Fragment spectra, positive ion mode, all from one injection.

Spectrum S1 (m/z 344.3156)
{255.2318,100[C16H31O2+ loss of C4H11NO]  344.3165,85[C20H42NO3+ (precursor)]  327.0788,21  89.0607,4}
Identity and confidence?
Composition C20H42NO3+; not identified further. (p = 0.92). RT = 80 s

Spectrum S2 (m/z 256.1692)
{167.0860,100[C13H11+ loss of C4H11NO]  165.0700,24  152.0621,19[C12H8+•]  166.0781,6  256.1687,4[C17H22NO+ (precursor)]}
What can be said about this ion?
Composition C17H22NO+; not identified further. Likely class: Benzene and substituted derivatives. (p = 1.00). RT = 37 s

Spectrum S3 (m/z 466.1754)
{449.1510,100[C21H31NaO5PS+ loss of NH3]  272.2582,93  393.0893,82[C17H23NaO5PS+ loss of C4H11N]  337.0225,29  405.9789,17  386.2786,8  466.1735,7  349.0984,4}
What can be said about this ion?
C21H34NNaO5PS+ fits the precursor and fragments; [M+Na]+ of C21H34NO5PS. Structure not assigned. RT = 59 s

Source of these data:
Source: Homo sapiens
Method: QTOF positive mode
Material: plasma
Project: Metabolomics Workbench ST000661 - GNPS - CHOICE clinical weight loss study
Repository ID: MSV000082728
